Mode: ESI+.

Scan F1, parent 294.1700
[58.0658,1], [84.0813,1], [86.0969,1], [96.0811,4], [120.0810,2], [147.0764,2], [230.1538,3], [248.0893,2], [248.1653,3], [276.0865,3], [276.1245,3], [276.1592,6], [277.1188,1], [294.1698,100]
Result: Ion formula C16H24NO4+; adduct and structure open. Confidence 1.00. Retention time: 170 s.
Assigned peaks: 294.1698: C16H24NO4+ (precursor); 276.1592: C16H22NO3+ (H2O lost); 248.1653: C15H22NO2+ (CH2O2 lost); 230.1538: C15H20NO+ (CH2O2 + H2O lost); 120.0810: C8H10N+ (C8H14O4 lost); 96.0811: C6H10N+ (C10H14O4 lost); 86.0969: C5H12N+; 84.0813: C5H10N+; 58.0658: C3H8N+

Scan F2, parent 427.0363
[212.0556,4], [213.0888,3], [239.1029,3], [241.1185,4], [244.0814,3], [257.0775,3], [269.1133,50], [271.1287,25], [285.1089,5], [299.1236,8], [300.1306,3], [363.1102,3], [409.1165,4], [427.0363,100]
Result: Unassigned. Retention time: 169 s.

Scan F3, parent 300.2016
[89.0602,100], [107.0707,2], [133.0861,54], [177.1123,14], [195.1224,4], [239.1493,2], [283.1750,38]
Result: Best structure, with high confidence: Hexaethylene glycol, OCCOCCOCCOCCOCCOCCO (C12H26O7, [M+NH4]+). Likely class: Organooxygen compounds. Confidence 0.95. Retention time: 182 s.
Assigned peaks: 283.1750: C12H27O7+ (NH3 lost); 133.0861: C6H13O3+ from *CCOCCOCCO; 89.0602: C4H9O2+ from *CCOCCO
Ranked candidates for C12H26O7 [M+NH4]+: Hexaethylene glycol, OCCOCCOCCOCCOCCOCCO (95%); not listed (5%)

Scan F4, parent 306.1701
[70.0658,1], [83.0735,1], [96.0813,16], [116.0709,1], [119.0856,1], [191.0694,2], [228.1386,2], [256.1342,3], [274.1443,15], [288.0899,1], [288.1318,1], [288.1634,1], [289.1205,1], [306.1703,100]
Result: Likely formula C17H23NO4 ([M+H]+, ion C17H24NO4+). Confidence 0.77. Retention time: 142 s.
Assigned peaks: 306.1703: C17H24NO4+ (precursor); 274.1443: C16H20NO3+ (CH4O lost); 256.1342: C16H18NO2+ (CH6O2 lost); 228.1386: C15H18NO+ (C2H6O3 lost); 119.0856: C9H11+ (C8H13NO4 lost); 116.0709: C5H10NO2+ (C12H14O2 lost); 96.0813: C6H10N+; 70.0658: C4H8N+
Ranked candidates for C17H23NO4 [M+H]+: COC1CC=C2CCN3CCCC4(O)COC(=O)C=C4C23C1 (18%); not listed (82%)

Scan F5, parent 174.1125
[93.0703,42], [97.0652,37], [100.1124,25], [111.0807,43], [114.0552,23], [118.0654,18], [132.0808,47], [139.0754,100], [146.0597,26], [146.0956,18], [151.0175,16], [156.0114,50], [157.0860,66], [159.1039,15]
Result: Ion formula C8H16NO3+; adduct and structure open. Confidence 1.00. Retention time: 171 s.
Assigned peaks: 157.0860: C8H13O3+ (NH3 lost); 139.0754: C8H11O2+ (H2O + NH3 lost); 111.0807: C7H11O+ (CH5NO2 lost); 97.0652: C6H9O+ (C2H7NO2 lost); 93.0703: C7H9+ (CH7NO3 lost)

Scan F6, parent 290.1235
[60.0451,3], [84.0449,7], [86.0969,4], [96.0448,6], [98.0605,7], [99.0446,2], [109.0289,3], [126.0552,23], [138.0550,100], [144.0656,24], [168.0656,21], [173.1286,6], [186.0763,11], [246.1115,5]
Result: Ion formula C12H20NO7+; adduct and structure open. Likely class: Organooxygen compounds. Confidence 1.00. Retention time: 162 s.
Assigned peaks: 186.0763: C8H12NO4+ (C4H8O3 lost); 168.0656: C8H10NO3+ (C4H10O4 lost); 144.0656: C6H10NO3+ (C6H10O4 lost); 138.0550: C7H8NO2+ (C5H12O5 lost); 126.0552: C6H8NO2+ (C6H12O5 lost); 98.0605: C5H8NO+ (C7H12O6 lost); 96.0448: C5H6NO+ (C7H14O6 lost); 86.0969: C5H12N+; 84.0449: C4H6NO+

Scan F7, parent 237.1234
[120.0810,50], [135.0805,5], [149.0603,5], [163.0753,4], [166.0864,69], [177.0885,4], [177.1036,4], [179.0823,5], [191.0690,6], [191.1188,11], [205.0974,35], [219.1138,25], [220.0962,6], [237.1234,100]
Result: Ion formula C12H17N2O3+; adduct and structure open. Confidence 1.00. Retention time: 158 s.
Assigned peaks: 237.1234: C12H17N2O3+ (precursor); 219.1138: C12H15N2O2+ (H2O lost); 205.0974: C11H13N2O2+ (CH4O lost); 191.1188: C11H15N2O+ (CH2O2 lost); 179.0823: C9H11N2O2+ (C3H6O lost); 177.1036: C10H13N2O+ (C2H4O2 lost); 166.0864: C9H12NO2+ (C3H5NO lost); 163.0753: C10H11O2+ (C2H6N2O lost); 149.0603: C9H9O2+ (C3H8N2O lost); 135.0805: C9H11O+ (C3H6N2O2 lost); 120.0810: C8H10N+ (C4H7NO3 lost)

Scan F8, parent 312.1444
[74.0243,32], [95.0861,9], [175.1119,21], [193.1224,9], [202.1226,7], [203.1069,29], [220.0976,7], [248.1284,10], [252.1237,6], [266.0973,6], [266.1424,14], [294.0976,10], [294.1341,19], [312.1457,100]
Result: Likely formula C15H21NO6 ([M+H]+, ion C15H22NO6+). Confidence 0.95. Retention time: 142 s.
Assigned peaks: 312.1457: C15H22NO6+ (precursor); 294.1341: C15H20NO5+ (H2O lost); 252.1237: C13H18NO4+ (C2H4O2 lost); 248.1284: C14H18NO3+ (CH2O2 + H2O lost); 220.0976: C12H14NO3+ (C3H8O3 lost); 203.1069: C13H15O2+ (C2H7NO4 lost); 202.1226: C13H16NO+ (C2H6O5 lost); 193.1224: C12H17O2+ (C3H5NO4 lost); 175.1119: C12H15O+ (C3H7NO5 lost); 95.0861: C7H11+; 74.0243: C2H4NO2+
Ranked candidates for C15H21NO6 [M+H]+: Domoic acid, CC(=CC=CC(C)C(=O)O)C1CNC(C(=O)O)C1CC(=O)O (28%); not listed (72%)

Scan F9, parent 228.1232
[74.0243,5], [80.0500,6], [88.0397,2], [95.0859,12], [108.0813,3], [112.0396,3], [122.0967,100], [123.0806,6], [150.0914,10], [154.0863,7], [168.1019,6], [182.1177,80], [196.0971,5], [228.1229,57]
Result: Likely formula C11H17NO4 ([M+H]+, ion C11H18NO4+). Likely class: Carboxylic acids and derivatives. Confidence 0.91. Retention time: 175 s.
Assigned peaks: 228.1229: C11H18NO4+ (precursor); 196.0971: C10H14NO3+ (CH4O lost); 182.1177: C10H16NO2+ (CH2O2 lost); 168.1019: C9H14NO2+ (C2H4O2 lost); 154.0863: C8H12NO2+ (C3H6O2 lost); 150.0914: C9H12NO+ (C2H6O3 lost); 123.0806: C8H11O+ (C3H7NO3 lost); 122.0967: C8H12N+ (C3H6O4 lost); 95.0859: C7H11+ (C4H7NO4 lost); 80.0500: C5H6N+ (C6H12O4 lost); 74.0243: C2H4NO2+ (C9H14O2 lost)
Ranked candidates for C11H17NO4 [M+H]+: C=C(C)C1CNC(C(=O)O)C1CC(=O)OC (in silico) (15%); not listed (85%)

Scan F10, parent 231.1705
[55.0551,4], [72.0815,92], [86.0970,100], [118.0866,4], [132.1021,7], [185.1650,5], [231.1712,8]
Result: Tentative: ValylIsoleucine (C11H22N2O3, [M+H]+), CCC(C)C(NC(=O)C(N)C(C)C)C(=O)O, or a close isomer. Ambiguous: Leucylvaline (CC(C)CC(N)C(=O)NC(C(=O)O)C(C)C) fits too. Belongs to Organic acids and derivatives / Carboxylic acids and derivatives. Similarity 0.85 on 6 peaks. Retention time: 146 s.
Assigned peaks: 231.1712: C11H23N2O3+ (precursor); 185.1650: C10H21N2O+ (CH2O2 lost); 132.1021: C6H14NO2+ (C5H9NO lost); 86.0970: C5H12N+ (C6H11NO3 lost); 72.0815: C4H10N+ (C7H13NO3 lost); 55.0551: C4H7+ (C7H16N2O3 lost)

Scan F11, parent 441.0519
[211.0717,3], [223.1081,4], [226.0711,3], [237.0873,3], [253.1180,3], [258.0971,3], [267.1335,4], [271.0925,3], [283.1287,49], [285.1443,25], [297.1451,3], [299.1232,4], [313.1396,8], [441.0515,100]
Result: No confident match or formula. Retention time: 171 s.

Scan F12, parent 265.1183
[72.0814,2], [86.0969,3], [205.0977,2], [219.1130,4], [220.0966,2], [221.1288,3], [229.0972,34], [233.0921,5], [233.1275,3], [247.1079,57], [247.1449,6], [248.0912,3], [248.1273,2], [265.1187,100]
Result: Ion formula C13H17N2O4+; adduct and structure open. Confidence 1.00. Retention time: 177 s.
Assigned peaks: 265.1187: C13H17N2O4+ (precursor); 247.1079: C13H15N2O3+ (H2O lost); 233.0921: C12H13N2O3+ (CH4O lost); 229.0972: C13H13N2O2+ (2 H2O lost); 221.1288: C12H17N2O2+ (CO2 lost); 219.1130: C12H15N2O2+ (CH2O2 lost); 86.0969: C5H12N+ (C8H5NO4 lost)

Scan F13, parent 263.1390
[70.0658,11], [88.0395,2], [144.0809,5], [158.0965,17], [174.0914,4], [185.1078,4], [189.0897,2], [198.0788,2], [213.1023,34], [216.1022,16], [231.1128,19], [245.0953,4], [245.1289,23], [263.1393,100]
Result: Ion formula C14H19N2O3+; adduct and structure open. Confidence 1.00. Retention time: 181 s.
Assigned peaks: 263.1393: C14H19N2O3+ (precursor); 245.1289: C14H17N2O2+ (H2O lost); 231.1128: C13H15N2O2+ (CH4O lost); 216.1022: C13H14NO2+ (CH5NO lost); 213.1023: C13H13N2O+ (CH6O2 lost); 185.1078: C12H13N2+ (C2H6O3 lost); 174.0914: C11H12NO+ (C3H7NO2 lost); 158.0965: C11H12N+ (C3H7NO3 lost); 144.0809: C10H10N+ (C4H9NO3 lost); 88.0395: C3H6NO2+ (C11H13NO lost); 70.0658: C4H8N+ (C10H11NO3 lost)

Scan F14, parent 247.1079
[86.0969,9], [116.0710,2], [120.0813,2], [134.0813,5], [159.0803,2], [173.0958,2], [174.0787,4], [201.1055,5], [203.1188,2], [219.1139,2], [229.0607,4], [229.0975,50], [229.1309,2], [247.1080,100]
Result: Likely formula C13H14N2O3 ([M+H]+, ion C13H15N2O3+). Confidence 0.91. Retention time: 150 s.
Assigned peaks: 247.1080: C13H15N2O3+ (precursor); 229.0975: C13H13N2O2+ (H2O lost); 173.0958: C12H13O+ (CH2N2O2 lost); 120.0813: C8H10N+ (C5H5NO3 lost)

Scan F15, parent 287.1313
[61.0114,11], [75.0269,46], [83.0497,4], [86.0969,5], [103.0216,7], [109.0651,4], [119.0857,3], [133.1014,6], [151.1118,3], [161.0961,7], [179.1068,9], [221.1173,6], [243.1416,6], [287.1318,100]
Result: Precursor ion composition C14H23O4S+; no structure assigned. Retention time: 164 s.
Assigned peaks: 287.1318: C14H23O4S+ (precursor); 243.1416: C13H23O2S+ (CO2 lost); 221.1173: C13H17O3+ (CH6OS lost); 179.1068: C11H15O2+ (C3H8O2S lost); 161.0961: C11H13O+ (C3H10O3S lost); 151.1118: C10H15O+ (C4H8O3S lost); 133.1014: C10H13+ (C4H10O4S lost); 119.0857: C9H11+ (C5H12O4S lost); 109.0651: C7H9O+ (C7H14O3S lost); 103.0216: C4H7OS+ (C10H16O3 lost); 83.0497: C5H7O+; 75.0269: C3H7S+; 61.0114: C2H5S+

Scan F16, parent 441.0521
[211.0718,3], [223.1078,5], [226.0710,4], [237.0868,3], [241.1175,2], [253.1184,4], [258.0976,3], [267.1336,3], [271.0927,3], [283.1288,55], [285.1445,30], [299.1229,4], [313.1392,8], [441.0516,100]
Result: No annotation. Retention time: 165 s.

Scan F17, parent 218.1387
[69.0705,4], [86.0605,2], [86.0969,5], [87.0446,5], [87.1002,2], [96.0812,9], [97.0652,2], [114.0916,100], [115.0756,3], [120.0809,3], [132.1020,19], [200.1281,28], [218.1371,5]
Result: Ion formula C10H20NO4+; adduct and structure open. Confidence 1.00. Retention time: 172 s.
Assigned peaks: 218.1371: C10H20NO4+ (precursor); 200.1281: C10H18NO3+ (H2O lost); 132.1020: C6H14NO2+ (C4H6O2 lost); 114.0916: C6H12NO+ (C4H8O3 lost); 96.0812: C6H10N+ (C4H10O4 lost); 87.0446: C4H7O2+ (C6H13NO2 lost); 86.0969: C5H12N+ (C5H8O4 lost)

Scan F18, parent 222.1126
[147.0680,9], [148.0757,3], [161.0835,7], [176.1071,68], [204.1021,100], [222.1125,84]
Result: Likely formula C12H15NO3 ([M+H]+, ion C12H16NO3+). Confidence 0.92. Retention time: 156 s.
Assigned peaks: 222.1125: C12H16NO3+ (precursor); 204.1021: C12H14NO2+ (H2O lost); 176.1071: C11H14NO+ (CH2O2 lost)

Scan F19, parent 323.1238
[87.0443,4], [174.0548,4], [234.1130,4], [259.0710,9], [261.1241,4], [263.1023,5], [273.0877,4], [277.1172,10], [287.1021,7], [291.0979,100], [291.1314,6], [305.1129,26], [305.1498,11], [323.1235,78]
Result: Ion formula C15H19N2O6+; adduct and structure open. Confidence 0.99. Retention time: 175 s.
Assigned peaks: 323.1235: C15H19N2O6+ (precursor); 291.0979: C14H15N2O5+ (CH4O lost); 174.0548: C10H8NO2+ (C5H11NO4 lost); 87.0443: C4H7O2+

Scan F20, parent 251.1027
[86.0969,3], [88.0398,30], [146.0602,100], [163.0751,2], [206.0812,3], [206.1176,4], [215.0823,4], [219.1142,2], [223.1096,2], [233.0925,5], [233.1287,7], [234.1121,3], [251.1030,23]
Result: Likely formula C12H14N2O4 ([M+H]+, ion C12H15N2O4+). Confidence 0.77. Retention time: 150 s.
Assigned peaks: 251.1030: C12H15N2O4+ (precursor); 233.0925: C12H13N2O3+ (H2O lost); 215.0823: C12H11N2O2+ (2 H2O lost); 146.0602: C9H8NO+ (C3H7NO3 lost); 88.0398: C3H6NO2+ (C9H9NO2 lost)
Ranked candidates for C12H14N2O4 [M+H]+: COC(=O)C(N)CC1(O)C(=O)Nc2ccccc21 (in silico) (10%); not listed (90%)

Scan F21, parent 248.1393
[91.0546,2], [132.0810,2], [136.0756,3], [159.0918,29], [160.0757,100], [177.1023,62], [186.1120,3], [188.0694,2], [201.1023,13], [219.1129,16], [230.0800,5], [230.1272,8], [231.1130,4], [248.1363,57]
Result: Unknown. Retention time: 171 s.

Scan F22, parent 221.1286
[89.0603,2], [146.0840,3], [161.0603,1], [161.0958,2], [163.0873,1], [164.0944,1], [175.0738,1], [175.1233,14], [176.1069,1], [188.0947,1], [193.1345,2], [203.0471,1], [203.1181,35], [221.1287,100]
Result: Likely formula C12H16N2O2 ([M+H]+, ion C12H17N2O2+). Confidence 0.75. Retention time: 150 s.
Assigned peaks: 221.1287: C12H17N2O2+ (precursor); 203.1181: C12H15N2O+ (H2O lost); 193.1345: C11H17N2O+ (CO lost); 175.1233: C11H15N2+ (CH2O2 lost); 163.0873: C9H11N2O+ (C3H6O lost); 161.0958: C11H13O+ (CH4N2O lost); 161.0603: C10H9O2+ (C2H8N2 lost)

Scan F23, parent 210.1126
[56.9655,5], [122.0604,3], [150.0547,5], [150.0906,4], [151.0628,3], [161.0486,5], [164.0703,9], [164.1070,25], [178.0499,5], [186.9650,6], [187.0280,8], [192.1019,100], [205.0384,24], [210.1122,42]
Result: Likely formula C11H15NO3 ([M+H]+, ion C11H16NO3+). Confidence 0.92. Retention time: 153 s.
Assigned peaks: 210.1122: C11H16NO3+ (precursor); 192.1019: C11H14NO2+ (H2O lost); 164.1070: C10H14NO+ (CH2O2 lost); 164.0703: C9H10NO2+ (C2H6O lost); 150.0547: C8H8NO2+ (C3H8O lost)

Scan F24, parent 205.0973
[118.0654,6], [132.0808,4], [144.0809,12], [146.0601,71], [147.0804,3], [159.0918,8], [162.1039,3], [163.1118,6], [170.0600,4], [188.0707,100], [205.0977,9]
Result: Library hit: Tryptophan; C11H12N2O2; [M+H]+; c12ccccc1[nH]cc2CC(N)C(=O)O. The isomer O=C(O)CNCc1c[nH]c2ccccc12 fits about as well. (Organoheterocyclic compounds / Indoles and derivatives). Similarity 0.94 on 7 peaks. Retention time: 158 s.
Assigned peaks: 205.0977: C11H13N2O2+ (precursor); 188.0707: C11H10NO2+ (NH3 lost); 170.0600: C11H8NO+ (H2O + NH3 lost); 159.0918: C10H11N2+ (CH2O2 lost); 146.0601: C9H8NO+ (C2H5NO lost); 144.0809: C10H10N+ (CH3NO2 lost); 132.0808: C9H10N+ (C2H3NO2 lost); 118.0654: C8H8N+ (C3H5NO2 lost)

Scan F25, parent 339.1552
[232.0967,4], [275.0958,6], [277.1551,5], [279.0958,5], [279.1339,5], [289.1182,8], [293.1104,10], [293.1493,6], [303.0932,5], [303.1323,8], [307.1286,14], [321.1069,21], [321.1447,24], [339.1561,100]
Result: Ion formula C16H23N2O6+; adduct and structure open. Confidence 0.94. Retention time: 167 s.
Assigned peaks: 339.1561: C16H23N2O6+ (precursor); 321.1447: C16H21N2O5+ (H2O lost); 289.1182: C15H17N2O4+ (CH6O2 lost); 279.1339: C14H19N2O4+ (C2H4O2 lost); 277.1551: C15H21N2O3+ (CH2O3 lost); 232.0967: C13H14NO3+ (C3H9NO3 lost)
Ranked candidates for C16H22N2O6 [M+H]+: Pyriferine b, C=C1CCC(OC)C(=O)C1=C(O)C1(C)NC(=O)CCC(N)C(=O)O1 (13%); not listed (87%)

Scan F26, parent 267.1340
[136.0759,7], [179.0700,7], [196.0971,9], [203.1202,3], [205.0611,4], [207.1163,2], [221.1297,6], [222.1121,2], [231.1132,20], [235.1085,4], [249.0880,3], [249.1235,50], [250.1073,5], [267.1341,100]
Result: Likely formula C13H18N2O4 ([M+H]+, ion C13H19N2O4+). Confidence 0.71. Retention time: 174 s.
Assigned peaks: 267.1341: C13H19N2O4+ (precursor); 250.1073: C13H16NO4+ (NH3 lost); 249.1235: C13H17N2O3+ (H2O lost); 235.1085: C12H15N2O3+ (CH4O lost); 231.1132: C13H15N2O2+ (2 H2O lost); 221.1297: C12H17N2O2+ (CH2O2 lost); 205.0611: C10H9N2O3+ (C3H10O lost); 196.0971: C10H14NO3+ (C3H5NO lost); 179.0700: C10H11O3+ (C3H8N2O lost); 136.0759: C8H10NO+ (C5H9NO3 lost)
Ranked candidates for C13H18N2O4 [M+H]+: jenamidine B, CC(=CC(C)O)C1=CC(=O)N2CCCC(=O)C2(O)N1 (8%); 2-(4-aminobutanoylamino)-3-(4-hydroxyphenyl)propanoic acid, NCCCC(=O)NC(Cc1ccc(O)cc1)C(=O)O (6%); not listed (86%)

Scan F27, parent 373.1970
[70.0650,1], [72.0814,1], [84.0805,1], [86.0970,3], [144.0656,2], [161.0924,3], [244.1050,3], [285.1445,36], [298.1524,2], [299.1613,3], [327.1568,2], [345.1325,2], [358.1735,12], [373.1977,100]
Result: Likely formula C17H28N2O7 ([M+H]+, ion C17H29N2O7+). Likely class: Carboxylic acids and derivatives. Confidence 0.95. Retention time: 172 s.
Assigned peaks: 373.1977: C17H29N2O7+ (precursor); 358.1735: C16H26N2O7+•; 327.1568: C15H23N2O6+ (C2H6O lost); 299.1613: C14H23N2O5+ (C3H6O2 lost); 285.1445: C13H21N2O5+ (C4H8O2 lost); 161.0924: C6H13N2O3+; 144.0656: C6H10NO3+; 86.0970: C5H12N+

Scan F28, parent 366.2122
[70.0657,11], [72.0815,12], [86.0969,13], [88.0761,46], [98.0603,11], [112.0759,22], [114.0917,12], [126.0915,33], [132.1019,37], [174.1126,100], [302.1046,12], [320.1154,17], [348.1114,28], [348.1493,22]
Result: Likely formula C16H31NO8 ([M+H]+, ion C16H32NO8+). Likely class: Organooxygen compounds. Confidence 0.94. Retention time: 173 s.
Assigned peaks: 174.1126: C8H16NO3+ (C8H16O5 lost); 132.1019: C6H14NO2+; 126.0915: C7H12NO+; 114.0917: C6H12NO+; 112.0759: C6H10NO+; 98.0603: C5H8NO+; 88.0761: C4H10NO+; 86.0969: C5H12N+; 72.0815: C4H10N+; 70.0657: C4H8N+

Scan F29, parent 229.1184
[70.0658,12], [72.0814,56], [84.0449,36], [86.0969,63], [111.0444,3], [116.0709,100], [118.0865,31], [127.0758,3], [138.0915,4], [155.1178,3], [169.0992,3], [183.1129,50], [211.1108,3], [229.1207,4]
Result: Likely formula C10H16N2O4 ([M+H]+, ion C10H17N2O4+). Likely class: Carboxylic acids and derivatives. Confidence 0.89. Retention time: 152 s.
Assigned peaks: 229.1207: C10H17N2O4+ (precursor); 183.1129: C9H15N2O2+ (CH2O2 lost); 138.0915: C8H12NO+ (C2H5NO3 lost); 118.0865: C5H12NO2+ (C5H5NO2 lost); 116.0709: C5H10NO2+ (C5H7NO2 lost); 86.0969: C5H12N+ (C5H5NO4 lost); 84.0449: C4H6NO+ (C6H11NO3 lost); 72.0814: C4H10N+ (C6H7NO4 lost); 70.0658: C4H8N+ (C6H9NO4 lost)
Ranked candidates for C10H16N2O4 [M+H]+: Pyroglutamylvaline, CC(C)C(NC(=O)C1CCC(=O)N1)C(=O)O (24%); Hydroxyprolyl-Proline, O=C(O)C1CCCN1C(=O)C1CC(O)CN1 (3%); CC(C)C(N)C(=O)N1C(=O)CCC1C(=O)O (3%); not listed (70%)

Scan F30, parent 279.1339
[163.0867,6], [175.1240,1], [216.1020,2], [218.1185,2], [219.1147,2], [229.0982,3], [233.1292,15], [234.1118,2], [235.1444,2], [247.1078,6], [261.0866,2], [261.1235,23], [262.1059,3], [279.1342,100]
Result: Ion formula C14H19N2O4+; adduct and structure open. Confidence 0.91. Retention time: 164 s.
Assigned peaks: 279.1342: C14H19N2O4+ (precursor); 261.1235: C14H17N2O3+ (H2O lost); 247.1078: C13H15N2O3+ (CH4O lost); 235.1444: C13H19N2O2+ (CO2 lost); 233.1292: C13H17N2O2+ (CH2O2 lost); 229.0982: C13H13N2O2+ (CH6O2 lost); 218.1185: C13H16NO2+ (CH3NO2 lost); 216.1020: C13H14NO2+ (CH5NO2 lost); 175.1240: C11H15N2+ (C3H4O4 lost); 163.0867: C9H11N2O+ (C5H8O3 lost)

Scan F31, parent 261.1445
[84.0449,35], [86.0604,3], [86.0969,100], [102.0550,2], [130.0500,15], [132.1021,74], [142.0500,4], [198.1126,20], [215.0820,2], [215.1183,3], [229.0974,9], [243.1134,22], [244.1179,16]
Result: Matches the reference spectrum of gamma-Glutamylleucine. Formula C11H20N2O5, ion [M+H]+, structure CC(C)CC(N=C(O)CCC(N)C(=O)O)C(=O)O. Regioisomers cannot be ruled out by MS2. Belongs to Carboxylic acids and derivatives. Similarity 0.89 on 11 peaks. Retention time: 163 s.
Assigned peaks: 244.1179: C11H18NO5+ (NH3 lost); 198.1126: C10H16NO3+ (CH5NO2 lost); 142.0500: C6H8NO3+ (C5H13NO2 lost); 132.1021: C6H14NO2+ (C5H7NO3 lost); 130.0500: C5H8NO3+ (C6H13NO2 lost); 102.0550: C4H8NO2+ (C7H13NO3 lost); 86.0969: C5H12N+ (C6H9NO5 lost); 86.0604: C4H8NO+ (C7H13NO4 lost); 84.0449: C4H6NO+ (C7H15NO4 lost)

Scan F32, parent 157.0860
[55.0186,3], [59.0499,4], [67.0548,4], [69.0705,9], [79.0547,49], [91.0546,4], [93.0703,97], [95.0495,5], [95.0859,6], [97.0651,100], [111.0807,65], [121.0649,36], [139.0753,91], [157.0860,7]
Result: Likely formula C8H12O3 ([M+H]+, ion C8H13O3+). Confidence 0.90. Retention time: 167 s.
Assigned peaks: 157.0860: C8H13O3+ (precursor); 139.0753: C8H11O2+ (H2O lost); 121.0649: C8H9O+ (2 H2O lost); 111.0807: C7H11O+ (CH2O2 lost); 97.0651: C6H9O+ (C2H4O2 lost); 95.0859: C7H11+ (CH2O3 lost); 95.0495: C6H7O+ (C2H6O2 lost); 93.0703: C7H9+ (CH2O2 + H2O lost); 79.0547: C6H7+ (C2H6O3 lost); 69.0705: C5H9+ (C3H4O3 lost); 59.0499: C3H7O+ (C5H6O2 lost)
Ranked candidates for C8H12O3 [M+H]+: 4-(3-oxobutyl)oxolan-2-one, CC(=O)CCC1COC(=O)C1 (14%); 5-(3-oxobutyl)oxolan-2-one, CC(=O)CCC1CCC(=O)O1 (7%); 5,5-dimethyl-3,3a,6,6a-tetrahydrofuro[3,2-b]furan-2-one, CC1(C)CC2OC(=O)CC2O1 (6%); not listed (73%)

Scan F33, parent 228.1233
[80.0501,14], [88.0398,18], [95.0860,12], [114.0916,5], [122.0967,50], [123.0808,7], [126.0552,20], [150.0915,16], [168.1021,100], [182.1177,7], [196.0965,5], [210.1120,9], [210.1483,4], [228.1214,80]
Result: No annotation. Retention time: 144 s.

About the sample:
Source given for the study: dissolved organic matter
Acquired on: Q Exactive Plus
Preparation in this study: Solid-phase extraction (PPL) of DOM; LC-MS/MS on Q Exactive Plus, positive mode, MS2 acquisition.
Material: dissolved organic matter, PPL extract
Project: NIOZ data for DOM interlaboratory study
Tags: NIOZ DOM interlaboratory study data
Accession: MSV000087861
